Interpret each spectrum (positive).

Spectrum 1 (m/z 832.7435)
strong (>30%): 95.086 [C7H11+] 109.102 [C8H13+] 533.459 [C34H61O4+] 535.475 [C34H63O4+] 547.475 [C35H63O4+] 561.492 [C36H65O4+] 577.522 [C37H69O4+]
medium (5-30%): 97.102 [C7H13+] 121.102 [C9H13+] 123.118 [C9H15+] 135.118 [C10H15+] 149.134 [C11H17+] 184.074 237.223 [C16H29O+] 265.254 [C18H33O+] 313.276 [C19H37O3+] 339.291 [C21H39O3+] 559.477 [C36H63O4+] 573.491 [C37H65O4+] 575.507 [C37H67O4+] 587.507 [C38H67O4+] 589.524 [C38H69O4+]
Interpretation: [M+NH4]+ of TG 49:3, C52H94O6 (rule-based lipid annotation). RT = 1629 s

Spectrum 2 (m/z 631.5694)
strong (>30%): 95.086 [C7H11+] 109.102 [C8H13+] 631.570 [C41H75O4+ (precursor)]
medium (5-30%): 93.070 [C7H9+] 97.102 [C7H13+] 107.086 [C8H11+] 111.118 [C8H15+] 121.102 [C9H13+] 123.118 [C9H15+] 135.118 [C10H15+] 137.133 [C10H17+] 267.270 [C18H35O+] 291.270 [C20H35O+]
weak (<5%): 125.097 [C8H13O+] 133.102 [C10H13+] 147.118 [C11H15+] 149.133 [C11H17+] 151.149 [C11H19+] 161.134 [C12H17+] 175.149 [C13H19+] 177.165 [C13H21+] 273.259 [C20H33+]
Interpretation: The ion is C41H75O4+. Class: Glycerolipids. RT = 1155 s

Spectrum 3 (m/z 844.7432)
strong (>30%): 95.086 [C7H11+] 109.102 [C8H13+] 121.102 [C9H13+] 135.118 [C10H15+] 268.301 [C18H38N+] 521.459 [C33H61O4+] 545.459 [C35H61O4+] 547.475 [C35H63O4+] 549.491 [C35H65O4+] 571.473 573.491 [C37H65O4+] 599.506 [C39H67O4+]
medium (5-30%): 93.070 [C7H9+] 97.102 [C7H13+] 107.086 [C8H11+] 123.117 [C9H15+] 137.133 [C10H17+] 149.133 [C11H17+] 237.223 [C16H29O+] 261.223 [C18H29O+] 311.260 [C19H35O3+] 575.505 [C37H67O4+]
Interpretation: The ion is C53H98NO6+. Class: Glycerolipids. RT = 1619 s

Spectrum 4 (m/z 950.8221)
strong (>30%): 603.540 [C39H71O4+] 651.540 [C43H71O4+] 933.774
medium (5-30%): 575.509 915.828
weak (<5%): 295.229 313.198 [C24H25+] 339.296 653.545 677.570 679.528 934.472
Interpretation: Level 3: TG 58:7 | C61H104O6 | [M+NH4]+. RT = 1662 s

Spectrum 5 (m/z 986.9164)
strong (>30%): 603.552 687.653 [C42H87O6+]
medium (5-30%): 575.535 631.584 659.659 685.621 713.671 [C44H89O6+] 715.701 [C48H91O3+] 969.857
weak (<5%): 577.522 605.580 951.947
Interpretation: Tentative composition C63H120NO6+. RT = 1772 s

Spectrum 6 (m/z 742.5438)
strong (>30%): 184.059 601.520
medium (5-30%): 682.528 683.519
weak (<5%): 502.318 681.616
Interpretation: [M+H]+ of PE 36:3, C41H76NO8P (rule-based lipid annotation). Sum composition; the individual chains are not resolved. RT = 1207 s

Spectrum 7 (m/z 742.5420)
strong (>30%): 184.075 [C5H15NO4P+] 601.523 [C39H69O4+]
medium (5-30%): 95.086 [C7H11+] 97.102 [C7H13+] 109.102 [C8H13+] 121.102 [C9H13+] 123.118 [C9H15+] 135.118 [C10H15+] 263.239 [C18H31O+] 265.254 [C18H33O+]
weak (<5%): 93.071 107.086 111.117 137.133 146.983 149.134 163.149 247.244 306.281 308.297 337.276 339.291
Interpretation: The ion is C41H77NO8P+. Class: Glycerophospholipids. RT = 1184 s

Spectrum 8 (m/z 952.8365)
strong (>30%): 95.086 [C7H11+] 109.102 [C8H13+] 121.102 [C9H13+] 341.285 [C24H37O+] 577.522 [C37H69O4+] 653.553 [C43H73O4+] 679.570 [C45H75O4+]
medium (5-30%): 91.055 [C7H7+] 97.102 [C7H13+] 107.086 [C8H11+] 119.086 [C9H11+] 123.117 [C9H15+] 131.086 [C10H11+] 135.117 [C10H15+] 149.133 [C11H17+] 159.118 [C12H15+] 239.238 [C16H31O+] 265.255 [C18H33O+] 313.275 [C19H37O3+] 339.291 [C21H39O3+] 397.314 935.820
Interpretation: Level 3: TG 58:6 | C61H106O6 | [M+NH4]+. RT = 1685 s

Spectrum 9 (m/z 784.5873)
strong (>30%): 146.983 [C2H5NaO4P+] 579.539 [C37H71O4+] 601.521
medium (5-30%): 725.514 [C39H75NaO8P+ (C3H9N lost)] 784.589 [C42H84NNaO8P+ (precursor)]
weak (<5%): 184.075 441.241 [C21H39NaO6P+]
Interpretation: Tentative composition C42H84NNaO8P+. Class: Glycerophospholipids. RT = 1327 s

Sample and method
Sample origin: Homo sapiens
Mass spectrometer: LTQ Orbitrap Velos
Preparation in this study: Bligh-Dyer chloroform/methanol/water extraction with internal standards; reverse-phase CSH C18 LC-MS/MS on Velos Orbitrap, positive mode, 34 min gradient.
Treatment: viral protein NSP5 plasmid
Strain: HEK293T
Material: cells
Time: 48 h
Data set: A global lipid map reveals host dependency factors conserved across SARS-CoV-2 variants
